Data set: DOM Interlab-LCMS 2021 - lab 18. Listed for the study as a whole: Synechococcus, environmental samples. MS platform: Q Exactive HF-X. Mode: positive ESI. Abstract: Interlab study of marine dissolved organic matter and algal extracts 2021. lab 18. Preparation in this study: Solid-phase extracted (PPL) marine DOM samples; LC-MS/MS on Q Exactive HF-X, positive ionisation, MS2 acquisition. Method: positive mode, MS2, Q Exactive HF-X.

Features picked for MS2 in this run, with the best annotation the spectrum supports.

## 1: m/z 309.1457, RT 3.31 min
• 124.0760 → 60 "C7H10NO+";
• 175.0752 → 55 "C11H11O2+";
• 192.1018 → 93 "C11H14NO2+";
• 218.1175 → 52 "C13H16NO2+ (C2H5NO3 lost)";
• 220.0966 → 49 "C12H14NO3+ (C3H7NO2 lost)";
• 246.1124 → 72 "C14H16NO3+ (CH5NO2 lost)";
• 248.0915 → 77 "C13H14NO4+ (C2H7NO lost)";
• 248.1273 → 61;
• 263.1399 → 61 "C14H19N2O3+ (CH2O2 lost)";
• 264.1220 → 62;
• 265.1193 → 53 "C13H17N2O4+ (C2H4O lost)";
• 277.1182 → 74 "C14H17N2O4+ (CH4O lost)";
• 290.1009 → 80;
• 291.0985 → 191;
• 291.1347 → 235 "C15H19N2O4+ (H2O lost)";
• 292.0817 → 118;
• 292.1173 → 160 "C15H18NO5+ (NH3 lost)";
• 293.1146 → 86 "C14H17N2O5+ (CH4 lost)";
• 293.1507 → 55;
• 307.1297 → 116;
• 307.1642 → 153;
• 309.1445 → 999 "C15H21N2O5+ precursor"
ID: Ion formula C15H21N2O5+; adduct and structure open.

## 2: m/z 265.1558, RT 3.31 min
• 120.0810 → 74 "C8H10N+";
• 177.0912 → 31 "C11H13O2+ (C3H8N2O lost)";
• 192.1020 → 36 "C11H14NO2+ (C3H7NO lost)";
• 204.1022 → 43 "C12H14NO2+ (C2H7NO lost)";
• 206.0813 → 30 "C11H12NO3+ (C3H9N lost)";
• 206.1179 → 27 "C12H16NO2+ (C2H5NO lost)";
• 219.1019 → 29 "C13H15O3+ (CH6N2 lost)";
• 219.1492 → 74 "C13H19N2O+ (CH2O2 lost)";
• 220.0968 → 50 "C12H14NO3+ (C2H7N lost)";
• 220.1336 → 40 "C13H18NO2+ (CH3NO lost)";
• 234.1124 → 42 "C13H16NO3+ (CH5N lost)";
• 245.1286 → 109;
• 246.1127 → 67;
• 246.1321 → 61;
• 247.1082 → 53;
• 247.1441 → 428 "C14H19N2O2+ (H2O lost)";
• 248.0915 → 68;
• 248.1283 → 92 "C14H18NO3+ (NH3 lost)";
• 248.1477 → 59;
• 249.1227 → 32;
• 263.1387 → 192;
• 265.1541 → 999 "C14H21N2O3+ precursor"
ID: Ion formula C14H21N2O3+; adduct and structure open.

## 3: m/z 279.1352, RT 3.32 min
• 149.0232 → 443 "C8H5O3+";
• 169.0497 → 109 "C8H9O4+";
• 177.0219 → 53;
• 189.0910 → 53 "C12H13O2+ (C2H6N2O2 lost)";
• 202.0863 → 55 "C12H12NO2+ (C2H7NO2 lost)";
• 218.1175 → 79 "C13H16NO2+ (CH3NO2 lost)";
• 219.1130 → 56 "C12H15N2O2+ (C2H4O2 lost)";
• 220.0968 → 49 "C12H14NO3+ (C2H5NO lost)";
• 233.1287 → 48 "C13H17N2O2+ (CH2O2 lost)";
• 234.1125 → 93 "C13H16NO3+ (CH3NO lost)";
• 246.1119 → 64;
• 247.1077 → 83 "C13H15N2O3+ (CH4O lost)";
• 248.0919 → 111 "C13H14NO4+ (CH5N lost)";
• 260.0919 → 62;
• 260.1272 → 73;
• 261.1237 → 188 "C14H17N2O3+ (H2O lost)";
• 262.1074 → 249 "C14H16NO4+ (NH3 lost)";
• 262.1436 → 50;
• 263.1393 → 134;
• 277.1187 → 372;
• 277.1533 → 206;
• 279.1340 → 999 "C14H19N2O4+ precursor"
ID: Ion formula C14H19N2O4+; adduct and structure open.

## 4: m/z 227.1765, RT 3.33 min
• 95.0860 → 119 "C7H11+";
• 100.1125 → 417 "C6H14N+";
• 119.0857 → 93 "C9H11+";
• 122.0967 → 908 "C8H12N+";
• 123.0807 → 93 "C8H11O+";
• 133.1013 → 111 "C10H13+ (C2H10N2O2 lost)";
• 136.1121 → 191 "C9H14N+ (C3H9NO2 lost)";
• 150.0914 → 125 "C9H12NO+ (C3H11NO lost)";
• 154.0863 → 88 "C8H12NO2+ (C4H11N lost)";
• 154.1227 → 200 "C9H16NO+ (C3H7NO lost)";
• 156.1020 → 79 "C8H14NO2+ (C4H9N lost)";
• 166.0863 → 62;
• 168.1020 → 157 "C9H14NO2+ (C3H9N lost)";
• 182.1177 → 999 "C10H16NO2+ (C2H7N lost)";
• 183.1219 → 64;
• 194.9682 → 54;
• 196.0970 → 82;
• 208.0969 → 64;
• 209.1649 → 126 "C12H21N2O+ (H2O lost)";
• 210.1125 → 166;
• 210.1489 → 186 "C12H20NO2+ (NH3 lost)";
• 227.1752 → 374 "C12H23N2O2+ precursor"
ID: Ion formula C12H23N2O2+; adduct and structure open.

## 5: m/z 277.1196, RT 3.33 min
• 86.0970 → 34 "C5H12N+";
• 148.0392 → 23 "C8H6NO2+";
• 149.0235 → 106 "C8H5O3+";
• 162.0761 → 35 "C6H12NO4+";
• 169.0498 → 65 "C8H9O4+";
• 189.0909 → 28 "C12H13O2+ (C2H4N2O2 lost)";
• 204.1019 → 24 "C12H14NO2+ (C2H3NO2 lost)";
• 206.1177 → 29 "C12H16NO2+ (C2HNO2 lost)";
• 216.1016 → 26 "C13H14NO2+ (CH3NO2 lost)";
• 218.1178 → 25 "C13H16NO2+ (CHNO2 lost)";
• 231.1014 → 30;
• 231.1131 → 26 "C13H15N2O2+ (CH2O2 lost)";
• 232.0962 → 32;
• 233.1287 → 24 "C13H17N2O2+ (CO2 lost)";
• 247.1077 → 28 "C13H15N2O3+ (CH2O lost)";
• 259.1084 → 70 "C14H15N2O3+ (H2O lost)";
• 259.1437 → 28;
• 260.0912 → 36 "C14H14NO4+ (NH3 lost)";
• 260.1268 → 36;
• 261.1236 → 56;
• 275.1391 → 71;
• 277.1186 → 999 "C14H17N2O4+ precursor"
ID: Ion formula C14H17N2O4+; adduct and structure open.

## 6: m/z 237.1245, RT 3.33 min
• 91.0547 → 23;
• 117.0549 → 26;
• 120.0811 → 999 "C8H10N+";
• 121.0843 → 76;
• 158.0601 → 22;
• 159.0650 → 37;
• 175.0868 → 73 "C10H11N2O+ (C2H6O2 lost)";
• 176.0902 → 29;
• 177.0914 → 24;
• 178.0864 → 23;
• 191.0704 → 25;
• 192.1022 → 34;
• 205.0970 → 52 "C11H13N2O2+ (CH4O lost)";
• 217.1337 → 34;
• 218.0813 → 38;
• 218.1177 → 45;
• 219.0767 → 40;
• 219.1131 → 27;
• 220.0971 → 42 "C12H14NO3+ (NH3 lost)";
• 235.1074 → 55;
• 235.1425 → 96;
• 237.1227 → 251 "C12H17N2O3+ precursor"
ID: Ion formula C12H17N2O3+; adduct and structure open.

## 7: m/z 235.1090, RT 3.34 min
• 120.0811 → 569 "C8H10N+";
• 130.0654 → 95 "C9H8N+";
• 132.0445 → 59 "C8H6NO+";
• 157.0762 → 66 "C10H9N2+ (C2H6O3 lost)";
• 158.0602 → 255 "C10H8NO+ (C2H7NO2 lost)";
• 159.0649 → 69;
• 161.0962 → 35;
• 175.0868 → 999 "C10H11N2O+ (C2H4O2 lost)";
• 176.0901 → 96;
• 186.0552 → 36;
• 189.0913 → 50;
• 190.0864 → 44 "C11H12NO2+ (CH3NO lost)";
• 205.0974 → 35;
• 216.1020 → 38;
• 217.0975 → 108 "C12H13N2O2+ (H2O lost)";
• 217.1336 → 117;
• 218.0813 → 125 "C12H12NO3+ (NH3 lost)";
• 218.1180 → 52;
• 233.0929 → 35;
• 233.1273 → 81;
• 233.1631 → 67;
• 235.1077 → 580 "C12H15N2O3+ precursor"
ID: Likely formula C12H14N2O3 ([M+H]+, ion C12H15N2O3+).

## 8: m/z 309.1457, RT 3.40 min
• 120.0810 → 76 "C8H10N+";
• 218.1177 → 73 "C13H16NO2+ (C2H5NO3 lost)";
• 220.0968 → 62 "C12H14NO3+ (C3H7NO2 lost)";
• 246.1123 → 98 "C14H16NO3+ (CH5NO2 lost)";
• 247.1441 → 73 "C14H19N2O2+ (CH2O3 lost)";
• 248.1280 → 92 "C14H18NO3+ (CH3NO2 lost)";
• 263.1396 → 62 "C14H19N2O3+ (CH2O2 lost)";
• 264.1224 → 90;
• 265.1549 → 126 "C14H21N2O3+ (CO2 lost)";
• 274.1072 → 77 "C15H16NO4+ (H2O + NH3 lost)";
• 277.1189 → 66 "C14H17N2O4+ (CH4O lost)";
• 290.1019 → 103;
• 290.1361 → 65;
• 291.1013 → 69;
• 291.1349 → 238 "C15H19N2O4+ (H2O lost)";
• 292.0811 → 116;
• 292.1175 → 240 "C15H18NO5+ (NH3 lost)";
• 293.1150 → 77 "C14H17N2O5+ (CH4 lost)";
• 293.1503 → 71;
• 307.1297 → 114;
• 307.1663 → 178;
• 309.1449 → 999 "C15H21N2O5+ precursor"
ID: Ion formula C15H21N2O5+; adduct and structure open.

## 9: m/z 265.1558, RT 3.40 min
• 120.0811 → 228 "C8H10N+";
• 147.0807 → 77 "C10H11O+";
• 169.0860 → 202 "C9H13O3+ (C5H8N2 lost)";
• 176.1073 → 80 "C11H14NO+ (C3H7NO2 lost)";
• 177.0913 → 79 "C11H13O2+ (C3H8N2O lost)";
• 192.1020 → 112 "C11H14NO2+ (C3H7NO lost)";
• 204.1019 → 109 "C12H14NO2+ (C2H7NO lost)";
• 206.0812 → 77 "C11H12NO3+ (C3H9N lost)";
• 218.1174 → 99 "C13H16NO2+ (CH5NO lost)";
• 219.1014 → 73 "C13H15O3+ (CH6N2 lost)";
• 219.1129 → 87 "C12H15N2O2+ (C2H6O lost)";
• 220.0969 → 163 "C12H14NO3+ (C2H7N lost)";
• 220.1330 → 109 "C13H18NO2+ (CH3NO lost)";
• 234.1126 → 115 "C13H16NO3+ (CH5N lost)";
• 245.1285 → 75;
• 246.1123 → 224;
• 247.1074 → 235;
• 247.1444 → 274 "C14H19N2O2+ (H2O lost)";
• 248.0916 → 150;
• 248.1279 → 377 "C14H18NO3+ (NH3 lost)";
• 263.1386 → 319;
• 265.1544 → 999 "C14H21N2O3+ precursor"
ID: Ion formula C14H21N2O3+; adduct and structure open.

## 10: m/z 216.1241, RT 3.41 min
• 81.0705 → 118 "C6H9+";
• 99.0445 → 999 "C5H7O2+";
• 109.0652 → 151 "C7H9O+";
• 111.0444 → 117 "C6H7O2+";
• 135.0806 → 120 "C9H11O+ (CH7NO3 lost)";
• 137.0598 → 188 "C8H9O2+ (C2H9NO2 lost)";
• 143.0856 → 152;
• 155.0703 → 478 "C8H11O3+ (C2H7NO lost)";
• 163.0754 → 328 "C10H11O2+ (2 H2O + NH3 lost)";
• 169.0860 → 180 "C9H13O3+ (CH5NO lost)";
• 169.1011 → 129;
• 171.0806 → 146;
• 171.1169 → 167;
• 172.9711 → 110;
• 173.0962 → 125;
• 181.0860 → 689 "C10H13O3+ (H2O + NH3 lost)";
• 187.0757 → 149;
• 187.1120 → 132;
• 189.0910 → 155;
• 198.9503 → 485;
• 199.0965 → 379 "C10H15O4+ (NH3 lost)";
• 216.1233 → 169 "C10H18NO4+ precursor"
ID: Likely formula C10H14O4 ([M+NH4]+, ion C10H18NO4+).

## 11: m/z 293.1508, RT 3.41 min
• 70.0658 → 85 "C4H8N+";
• 102.0918 → 67 "C5H12NO+";
• 120.0811 → 133 "C8H10N+";
• 130.0865 → 129 "C6H12NO2+";
• 136.0757 → 56 "C8H10NO+";
• 166.0864 → 131 "C9H12NO2+";
• 193.1387 → 95;
• 202.1073 → 72 "C9H16NO4+ (C6H5N lost)";
• 221.0924 → 64 "C11H13N2O3+ (C4H8O lost)";
• 232.0967 → 74 "C13H14NO3+ (C2H7NO lost)";
• 235.1079 → 55 "C12H15N2O3+ (C3H6O lost)";
• 243.1128 → 69 "C14H15N2O2+ (CH6O2 lost)";
• 248.1277 → 70 "C14H18NO3+ (CH3NO lost)";
• 250.1436 → 93 "C14H20NO3+ (HNCO lost)";
• 251.1393 → 57 "C13H19N2O3+ (C2H2O lost)";
• 261.1233 → 69 "C14H17N2O3+ (CH4O lost)";
• 275.1391 → 186 "C15H19N2O3+ (H2O lost)";
• 276.1218 → 73;
• 277.1190 → 86 "C14H17N2O4+ (CH4 lost)";
• 291.1341 → 86;
• 291.1690 → 70;
• 293.1495 → 999 "C15H21N2O4+ precursor"
ID: Ion formula C15H21N2O4+; adduct and structure open.

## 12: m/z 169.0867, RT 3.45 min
• 81.0705 → 84 "C6H9+ (C3H4O3 lost)";
• 83.0498 → 49 "C5H7O+ (C4H6O2 lost)";
• 95.0860 → 57 "C7H11+ (C2H2O3 lost)";
• 99.0445 → 82 "C5H7O2+ (C4H6O lost)";
• 107.0496 → 51 "C7H7O+ (C2H6O2 lost)";
• 109.0652 → 200 "C7H9O+ (C2H4O2 lost)";
• 110.0604 → 75;
• 111.0444 → 107 "C6H7O2+ (C3H6O lost)";
• 123.0807 → 214 "C8H11O+ (CH2O2 lost)";
• 125.0600 → 53 "C7H9O2+ (C2H4O lost)";
• 126.0552 → 52;
• 127.0756 → 883 "C7H11O2+ (C2H2O lost)";
• 128.0708 → 53;
• 128.0789 → 58;
• 128.9510 → 127;
• 137.0235 → 53;
• 141.0547 → 163 "C7H9O3+ (C2H4 lost)";
• 141.0911 → 237 "C8H13O2+ (CO lost)";
• 150.0551 → 49;
• 151.0755 → 372 "C9H11O2+ (H2O lost)";
• 167.0706 → 50;
• 169.0860 → 999 "C9H13O3+ precursor"
ID: Ion formula C9H13O3+; adduct and structure open.

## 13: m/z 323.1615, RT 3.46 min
• 126.0551 → 151 "C6H8NO2+";
• 138.0550 → 615 "C7H8NO2+";
• 144.0656 → 128 "C6H10NO3+";
• 168.0657 → 178 "C8H10NO3+";
• 186.0763 → 164 "C8H12NO4+";
• 206.1049 → 84 "C11H14N2O2+•";
• 217.0859 → 73 "C13H13O3+";
• 262.1068 → 74;
• 277.1204 → 82 "C14H17N2O4+ (C2H6O lost)";
• 278.1020 → 73 "C14H16NO5+ (C2H7N lost)";
• 278.1380 → 75;
• 290.1227 → 89;
• 291.1338 → 82 "C15H19N2O4+ (CH4O lost)";
• 304.1155 → 87;
• 305.1156 → 140;
• 305.1507 → 146 "C16H21N2O4+ (H2O lost)";
• 306.0970 → 124;
• 306.1326 → 141;
• 307.1307 → 118 "C15H19N2O5+ (CH4 lost)";
• 321.1446 → 181;
• 321.1875 → 104;
• 323.1599 → 999 "C16H23N2O5+ precursor"
ID: Ion formula C16H23N2O5+; adduct and structure open.

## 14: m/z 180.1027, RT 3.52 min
• 91.0548 → 29;
• 93.0704 → 31;
• 105.0703 → 36;
• 107.0860 → 34;
• 119.0858 → 31;
• 120.0811 → 999 "C8H10N+ (C2H4O2 lost)";
• 121.0287 → 27;
• 121.0650 → 235 "C8H9O+ (C2H5NO lost)";
• 121.0843 → 68;
• 123.0807 → 25;
• 133.0649 → 38;
• 133.1013 → 35;
• 135.0806 → 73 "C9H11O+ (CH3NO lost)";
• 137.0599 → 28;
• 138.0915 → 33;
• 151.0755 → 35;
• 161.0598 → 31;
• 161.0961 → 27;
• 163.0754 → 51 "C10H11O2+ (NH3 lost)";
• 178.0864 → 58;
• 178.1228 → 56;
• 180.1020 → 299 "C10H14NO2+ precursor"
ID: Ion formula C10H14NO2+; adduct and structure open.

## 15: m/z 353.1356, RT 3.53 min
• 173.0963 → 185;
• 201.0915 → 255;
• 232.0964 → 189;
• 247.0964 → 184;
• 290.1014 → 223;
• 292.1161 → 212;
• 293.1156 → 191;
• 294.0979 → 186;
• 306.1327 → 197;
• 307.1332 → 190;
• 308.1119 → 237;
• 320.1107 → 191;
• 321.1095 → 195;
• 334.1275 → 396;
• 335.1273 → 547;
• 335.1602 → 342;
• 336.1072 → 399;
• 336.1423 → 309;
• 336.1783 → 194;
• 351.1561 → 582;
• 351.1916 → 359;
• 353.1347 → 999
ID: No annotation.

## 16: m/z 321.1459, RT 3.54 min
• 159.0807 → 37 "C11H11O+";
• 173.0965 → 33 "C12H13O+";
• 178.1103 → 42 "C10H14N2O+•";
• 213.0913 → 43 "C14H13O2+";
• 215.1067 → 37 "C14H15O2+";
• 217.0855 → 36 "C13H13O3+";
• 243.1127 → 35 "C14H15N2O2+ (C2H6O3 lost)";
• 245.1284 → 34 "C14H17N2O2+ (C2H4O3 lost)";
• 271.1077 → 260 "C15H15N2O3+ (CH6O2 lost)";
• 275.1411 → 41 "C15H19N2O3+ (CH2O2 lost)";
• 276.1221 → 64;
• 277.1548 → 101 "C15H21N2O3+ (CO2 lost)";
• 289.1187 → 74 "C15H17N2O4+ (CH4O lost)";
• 302.1003 → 35;
• 303.1347 → 223 "C16H19N2O4+ (H2O lost)";
• 304.1165 → 63;
• 304.1546 → 41;
• 305.1512 → 36;
• 319.1317 → 72;
• 319.1656 → 123;
• 319.2027 → 59;
• 321.1448 → 999 "C16H21N2O5+ precursor"
ID: Ion formula C16H21N2O5+; adduct and structure open.

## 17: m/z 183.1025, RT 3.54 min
• 69.0342 → 256 "C4H5O+";
• 95.0496 → 196 "C6H7O+ (C4H8O2 lost)";
• 97.0653 → 198 "C6H9O+ (C4H6O2 lost)";
• 99.0445 → 271 "C5H7O2+ (C5H8O lost)";
• 113.9640 → 832;
• 123.0443 → 155 "C7H7O2+ (C3H8O lost)";
• 123.0807 → 280 "C8H11O+ (C2H4O2 lost)";
• 124.0759 → 198;
• 125.0599 → 999 "C7H9O2+ (C3H6O lost)";
• 127.0391 → 347 "C6H7O3+ (C4H8 lost)";
• 136.0757 → 145;
• 137.0961 → 247 "C9H13O+ (CH2O2 lost)";
• 138.0914 → 204;
• 141.9586 → 371;
• 142.0863 → 164;
• 143.0703 → 223 "C7H11O3+ (C3H4 lost)";
• 151.0390 → 310;
• 164.0707 → 218;
• 165.0547 → 353;
• 165.0910 → 305 "C10H13O2+ (H2O lost)";
• 166.0864 → 252;
• 183.1017 → 454 "C10H15O3+ precursor"
ID: Ion formula C10H15O3+; adduct and structure open.

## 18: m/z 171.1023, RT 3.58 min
• 83.0498 → 22;
• 95.0496 → 999 "C6H7O+ (C3H8O2 lost)";
• 96.0529 → 60;
• 109.0652 → 39;
• 111.0444 → 121 "C6H7O2+ (C3H8O lost)";
• 112.0761 → 29;
• 128.9510 → 43;
• 137.0234 → 23;
• 143.0857 → 20;
• 153.0911 → 105 "C9H13O2+ (H2O lost)";
• 169.0498 → 26;
• 171.1014 → 21 "C9H15O3+ precursor"
ID: Likely formula C9H14O3 ([M+H]+, ion C9H15O3+).
Structure candidates for C9H14O3 [M+H]+, most likely first: 1,2-dihydroxynona-5,7-dien-4-one, CC=CC=CC(=O)CC(O)CO, p=0.08 | 3-hydroxypropyl (2E,4E)-hexa-2,4-dienoate, CC=CC=CC(=O)OCCCO, p=0.04 | something else, p=0.88

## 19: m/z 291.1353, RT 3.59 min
• 173.0964 → 83 "C12H13O+";
• 188.1073 → 79 "C12H14NO+";
• 201.0914 → 82 "C13H13O2+ (C2H6N2O2 lost)";
• 203.0806 → 83;
• 203.1057 → 70;
• 230.1169 → 62;
• 231.1005 → 71;
• 231.1122 → 67;
• 232.0969 → 89 "C13H14NO3+ (C2H5NO lost)";
• 245.0807 → 77 "C14H13O4+ (CH6N2 lost)";
• 245.1158 → 79;
• 246.1118 → 124;
• 247.0949 → 65;
• 261.1237 → 77 "C14H17N2O3+ (CH2O lost)";
• 272.1639 → 81;
• 273.1246 → 111 "C15H17N2O3+ (H2O lost)";
• 274.1072 → 324 "C15H16NO4+ (NH3 lost)";
• 274.1425 → 114;
• 275.1392 → 163;
• 289.1198 → 103;
• 289.1556 → 156;
• 291.1349 → 999 "C15H19N2O4+ precursor"
ID: Ion formula C15H19N2O4+; adduct and structure open.

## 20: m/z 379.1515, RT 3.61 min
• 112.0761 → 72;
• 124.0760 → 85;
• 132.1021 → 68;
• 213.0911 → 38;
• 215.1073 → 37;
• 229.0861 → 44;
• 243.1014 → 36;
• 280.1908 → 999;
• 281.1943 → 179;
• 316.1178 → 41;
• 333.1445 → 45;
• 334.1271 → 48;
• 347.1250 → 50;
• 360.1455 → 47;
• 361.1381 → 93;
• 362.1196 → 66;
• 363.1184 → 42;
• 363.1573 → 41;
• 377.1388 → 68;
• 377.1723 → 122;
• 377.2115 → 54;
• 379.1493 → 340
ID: No confident match or formula.

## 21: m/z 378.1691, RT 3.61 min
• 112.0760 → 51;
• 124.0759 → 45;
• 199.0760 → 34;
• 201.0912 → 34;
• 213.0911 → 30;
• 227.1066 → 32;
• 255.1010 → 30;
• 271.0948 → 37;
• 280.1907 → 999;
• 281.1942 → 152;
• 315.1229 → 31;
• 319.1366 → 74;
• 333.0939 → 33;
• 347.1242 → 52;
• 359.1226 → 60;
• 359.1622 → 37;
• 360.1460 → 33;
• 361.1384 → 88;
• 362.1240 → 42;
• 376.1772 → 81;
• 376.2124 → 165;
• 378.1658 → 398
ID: No annotation.

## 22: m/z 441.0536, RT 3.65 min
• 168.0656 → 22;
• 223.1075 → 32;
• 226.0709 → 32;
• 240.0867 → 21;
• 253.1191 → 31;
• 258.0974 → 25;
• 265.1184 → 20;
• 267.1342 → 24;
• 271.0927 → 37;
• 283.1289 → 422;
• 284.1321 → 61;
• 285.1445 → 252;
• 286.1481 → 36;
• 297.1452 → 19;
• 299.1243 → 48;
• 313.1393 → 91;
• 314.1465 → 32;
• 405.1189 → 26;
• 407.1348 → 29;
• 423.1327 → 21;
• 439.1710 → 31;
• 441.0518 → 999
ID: Unassigned.

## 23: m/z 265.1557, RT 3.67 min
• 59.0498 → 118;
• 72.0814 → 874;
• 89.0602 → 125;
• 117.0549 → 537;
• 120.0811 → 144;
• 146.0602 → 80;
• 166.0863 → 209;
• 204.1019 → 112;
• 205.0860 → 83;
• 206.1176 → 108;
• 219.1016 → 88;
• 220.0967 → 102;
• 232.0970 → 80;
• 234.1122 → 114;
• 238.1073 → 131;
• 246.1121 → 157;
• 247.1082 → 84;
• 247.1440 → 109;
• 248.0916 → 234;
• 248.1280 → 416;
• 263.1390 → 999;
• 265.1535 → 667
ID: No confident match or formula.

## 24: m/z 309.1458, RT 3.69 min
• 88.0399 → 461 "C3H6NO2+";
• 99.0445 → 91 "C5H7O2+";
• 149.0961 → 113 "C10H13O+";
• 165.0911 → 195 "C10H13O2+";
• 191.1069 → 161 "C12H15O2+";
• 192.1018 → 157 "C11H14NO2+";
• 204.1018 → 82 "C12H14NO2+";
• 208.1331 → 82 "C12H18NO2+";
• 250.1436 → 253 "C14H20NO3+ (CHNO2 lost)";
• 252.1231 → 196 "C13H18NO4+ (C2H3NO lost)";
• 264.1225 → 125;
• 277.1189 → 108 "C14H17N2O4+ (CH4O lost)";
• 278.1022 → 89 "C14H16NO5+ (CH5N lost)";
• 290.1016 → 105;
• 290.1371 → 85;
• 291.1349 → 229 "C15H19N2O4+ (H2O lost)";
• 292.0810 → 85;
• 292.1174 → 219 "C15H18NO5+ (NH3 lost)";
• 292.1907 → 87;
• 307.1317 → 125;
• 307.1649 → 336;
• 309.1454 → 999 "C15H21N2O5+ precursor"
ID: Ion formula C15H21N2O5+; adduct and structure open.

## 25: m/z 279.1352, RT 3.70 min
• 117.0549 → 78 "C5H9O3+";
• 149.0234 → 536 "C8H5O3+";
• 163.0866 → 191 "C9H11N2O+";
• 173.0962 → 70 "C12H13O+";
• 189.0912 → 86 "C12H13O2+ (C2H6N2O2 lost)";
• 212.1283 → 117 "C11H18NO3+ (C3HNO lost)";
• 218.1176 → 75 "C13H16NO2+ (CH3NO2 lost)";
• 219.1015 → 75 "C13H15O3+ (CH4N2O lost)";
• 220.0967 → 92 "C12H14NO3+ (C2H5NO lost)";
• 221.0813 → 80 "C12H13O4+ (C2H6N2 lost)";
• 230.0813 → 232 "C13H12NO3+ (CH7NO lost)";
• 234.1122 → 133 "C13H16NO3+ (CH3NO lost)";
• 247.1080 → 98 "C13H15N2O3+ (CH4O lost)";
• 247.1442 → 78;
• 248.0917 → 369 "C13H14NO4+ (CH5N lost)";
• 260.0904 → 74;
• 260.1273 → 104;
• 261.1237 → 151 "C14H17N2O3+ (H2O lost)";
• 262.1071 → 207 "C14H16NO4+ (NH3 lost)";
• 262.1429 → 133;
• 277.1547 → 364;
• 279.1343 → 999 "C14H19N2O4+ precursor"
ID: Ion formula C14H19N2O4+; adduct and structure open.
